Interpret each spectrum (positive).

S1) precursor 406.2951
406.296: 1.00 C24H40NO4+ precursor
388.286: 0.42 C24H38NO3+ loss of H2O
388.208: 0.11
96.044: 0.07 C5H6NO+
159.117: 0.06 C12H15+
72.081: 0.04 C4H10N+
69.070: 0.04 C5H9+
Call: The ion is C24H40NO4+. Elutes at 3.9 min.

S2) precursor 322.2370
322.237: 1.00 C19H32NO3+ precursor
93.070: 0.04 C7H9+
89.034: 0.03
81.070: 0.03 C6H9+
109.065: 0.03 C7H9O+
199.149: 0.02
Call: The ion is C19H32NO3+. Elutes at 3.9 min.

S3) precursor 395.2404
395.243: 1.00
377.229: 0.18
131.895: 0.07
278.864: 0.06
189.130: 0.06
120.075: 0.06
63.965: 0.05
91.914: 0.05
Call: No annotation. Elutes at 4.1 min.

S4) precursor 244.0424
216.048: 1.00 C12H10NOS+ loss of CO
244.042: 0.88 C13H10NO2S+ precursor
133.065: 0.48
123.044: 0.38 C7H7O2+
202.032: 0.22 C11H8NOS+ loss of C2H2O
107.049: 0.19 C7H7O+
105.070: 0.05
217.051: 0.05
201.024: 0.04
91.914: 0.03
Call: Best ion formula, uncertain: C13H10NO2S+. Elutes at 4.2 min.

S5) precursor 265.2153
95.085: 1.00 C7H11+
81.070: 0.99 C6H9+
265.217: 0.86 C17H29O2+ precursor
109.101: 0.73 C8H13+
67.055: 0.68 C5H7+
121.102: 0.38 C9H13+
93.070: 0.34 C7H9+
247.206: 0.31 C17H27O+ loss of H2O
107.085: 0.30 C8H11+
123.117: 0.29 C9H15+
69.070: 0.27 C5H9+
147.117: 0.26 C11H15+
79.054: 0.26 C6H7+
133.101: 0.24 C10H13+
Call: The ion is C17H29O2+. Class: Fatty Acyls. Elutes at 4.3 min.

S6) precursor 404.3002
104.071: 1.00
86.060: 0.25
404.302: 0.13 C21H42NO6+ precursor
204.159: 0.11 C10H22NO3+
290.195: 0.05 C14H28NO5+
Call: Best ion formula, uncertain: C21H42NO6+. Another ion of the same compound would help confirm this. Elutes at 4.4 min.

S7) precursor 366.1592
250.112: 1.00 C11H16N5S+
182.049: 0.74 C6H8N5S+
194.049: 0.36 C7H8N5S+
366.158: 0.14 C16H24N5O3S+ precursor
117.055: 0.08 C5H9O3+
251.115: 0.05
99.044: 0.04
69.070: 0.03
Call: Likely formula C16H23N5O3S ([M+H]+, ion C16H24N5O3S+). Class: Purine nucleosides. Elutes at 4.4 min.
Candidates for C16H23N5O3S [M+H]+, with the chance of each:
- CSc1nc(NCC=C(C)C)c2ncn(C3CC(O)C(CO)O3)c2n1 (in silico), p=0.19
- something else, p=0.81

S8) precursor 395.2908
70.065: 1.00 C4H8N+
87.092: 0.46 C4H11N2+
377.278: 0.45 C22H37N2O3+ loss of H2O
359.268: 0.38 C22H35N2O2+ loss of 2 H2O
395.293: 0.25 C22H39N2O4+ precursor
330.241: 0.11
95.086: 0.09 C7H11+
245.191: 0.09 C17H25O+
109.101: 0.08 C8H13+
81.070: 0.08 C6H9+
67.055: 0.08 C5H7+
273.184: 0.07
119.086: 0.07 C9H11+
163.075: 0.06 C10H11O2+
Call: Likely formula C22H38N2O4 ([M+H]+, ion C22H39N2O4+). Elutes at 4.5 min.

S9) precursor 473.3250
97.065: 1.00 C6H9O+
159.117: 0.56 C12H15+
173.132: 0.48 C13H17+
161.133: 0.38 C12H17+
397.273: 0.36 C26H37O3+ loss of C3H8O2
455.318: 0.36 C29H43O4+ loss of H2O
199.148: 0.35 C15H19+
473.327: 0.34 C29H45O5+ precursor
133.101: 0.25 C10H13+
201.164: 0.23 C15H21+
157.101: 0.22 C12H13+
119.086: 0.22 C9H11+
95.086: 0.20 C7H11+
187.149: 0.20 C14H19+
Call: The ion is C29H45O5+. Elutes at 4.8 min.

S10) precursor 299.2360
299.236: 1.00 C21H31O+ precursor
281.226: 0.53 C21H29+ loss of H2O
159.117: 0.25 C12H15+
145.101: 0.23 C11H13+
81.070: 0.13 C6H9+
121.101: 0.12 C9H13+
199.148: 0.11 C15H19+
133.101: 0.11 C10H13+
95.086: 0.11 C7H11+
109.101: 0.10 C8H13+
173.133: 0.10 C13H17+
85.065: 0.10 C5H9O+
131.085: 0.09 C10H11+
241.194: 0.09 C18H25+ loss of C3H6O
Call: The ion is C21H31O+. Class: Steroids and steroid derivatives. Elutes at 4.8 min.

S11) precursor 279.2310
81.070: 1.00 C6H9+
95.085: 0.89 C7H11+
67.055: 0.66 C5H7+
279.234: 0.54 C18H31O2+ precursor
109.101: 0.40 C8H13+
123.117: 0.24 C9H15+
121.101: 0.23 C9H13+
93.070: 0.22 C7H9+
107.085: 0.20 C8H11+
137.132: 0.19 C10H17+
135.117: 0.18 C10H15+
69.070: 0.12 C5H9+
149.132: 0.11 C11H17+
261.221: 0.11 C18H29O+ loss of H2O
Call: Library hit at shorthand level: FA 18:2;O | C18H32O3 | [M+H-H2O]+. Compound class: fatty acid. Elutes at 5.4 min.

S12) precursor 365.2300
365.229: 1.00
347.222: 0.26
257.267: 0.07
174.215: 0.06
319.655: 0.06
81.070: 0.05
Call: Unassigned. Elutes at 5.5 min.

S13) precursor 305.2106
123.044: 1.00 C7H7O2+
305.210: 0.31 C19H29O3+ precursor
81.070: 0.07 C6H9+
67.054: 0.05 C5H7+
167.941: 0.05
79.055: 0.05 C6H7+
183.045: 0.05
91.913: 0.05
Call: The ion is C19H29O3+. Elutes at 5.7 min.

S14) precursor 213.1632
213.164: 1.00 C16H21+ precursor
157.101: 0.27 C12H13+ loss of C4H8
149.940: 0.14
171.117: 0.13 C13H15+ loss of C3H6
119.086: 0.06 C9H11+ loss of C7H10
145.101: 0.06 C11H13+ loss of C5H8
143.085: 0.06 C11H11+ loss of C5H10
88.076: 0.05
131.930: 0.05
105.070: 0.03 C8H9+
131.085: 0.03 C10H11+ loss of C6H10
95.085: 0.02 C7H11+
91.911: 0.02
81.906: 0.02
Call: The ion is C16H21+. May be an in-source fragment. Elutes at 5.8 min.

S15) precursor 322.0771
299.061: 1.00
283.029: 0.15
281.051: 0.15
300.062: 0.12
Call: Unknown. Elutes at 5.9 min.

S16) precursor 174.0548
146.060: 1.00 C9H8NO+ loss of CO
131.086: 0.07
119.086: 0.07
151.937: 0.06
147.063: 0.04
150.014: 0.03
118.967: 0.03
Call: The ion is C10H8NO2+. Elutes at 5.9 min.
Candidates, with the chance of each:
- (2-oxo-2,3-dihydro-1H-indol-3-yl)acetic acid, O=C(O)CC1C(O)=Nc2ccccc21 as [M+H-H2O]+, p=0.26
- N-Phenylmaleimide, O=C1C=CC(=O)N1c1ccccc1 as [M+H]+, p=0.04
- something else, p=0.70

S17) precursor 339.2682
339.267: 1.00 C24H35O+ precursor
161.133: 0.35 C12H17+
321.258: 0.30 C24H33+ loss of H2O
123.117: 0.14 C9H15+
81.070: 0.12 C6H9+
109.101: 0.10 C8H13+
159.116: 0.07 C12H15+
91.912: 0.07
135.117: 0.07 C10H15+
147.117: 0.07 C11H15+
265.086: 0.07
321.210: 0.07
93.070: 0.06 C7H9+
187.147: 0.06
Call: The ion is C24H35O+. Elutes at 6.9 min.

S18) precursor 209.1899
209.190: 1.00 C14H25O+ precursor
69.070: 0.54 C5H9+
95.085: 0.52 C7H11+
191.179: 0.42 C14H23+ loss of H2O
117.959: 0.41
83.086: 0.40 C6H11+
135.117: 0.37 C10H15+ loss of C4H10O
81.070: 0.34 C6H9+
121.101: 0.31 C9H13+ loss of C5H12O
97.101: 0.28 C7H13+
109.101: 0.27 C8H13+
107.085: 0.14 C8H11+
93.070: 0.13 C7H9+
97.065: 0.12 C6H9O+
Call: The ion is C14H25O+. Class: Fatty Acyls. Elutes at 7.0 min.

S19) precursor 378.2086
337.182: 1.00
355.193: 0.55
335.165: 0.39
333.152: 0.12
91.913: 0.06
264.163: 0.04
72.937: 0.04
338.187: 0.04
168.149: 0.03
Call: No annotation. Elutes at 7.0 min.

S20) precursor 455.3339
455.334: 1.00 C24H48NaO6+ precursor
115.036: 0.36 C3H8NaO3+
363.287: 0.01
Call: The ion is C24H48NaO6+. Class: Fatty Acyls. Elutes at 7.0 min.

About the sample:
Source: Mus musculus
Instrument: Q Exactive
Preparation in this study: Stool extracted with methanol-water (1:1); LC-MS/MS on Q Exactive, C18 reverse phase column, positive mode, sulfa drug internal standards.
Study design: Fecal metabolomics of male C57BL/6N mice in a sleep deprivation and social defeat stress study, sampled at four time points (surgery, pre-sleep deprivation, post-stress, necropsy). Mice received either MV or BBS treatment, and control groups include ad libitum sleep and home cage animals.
Extract: methanol-water (1:1)
Time: pre sleep deprivation
Treatment: MV
Strain: C57BL/6N
Latitude and longitude as deposited: 42.06 N, 87.67 W
Material: stool
Sleep: ad libitum
Method: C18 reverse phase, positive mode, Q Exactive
Project: ONR Primary - Stool
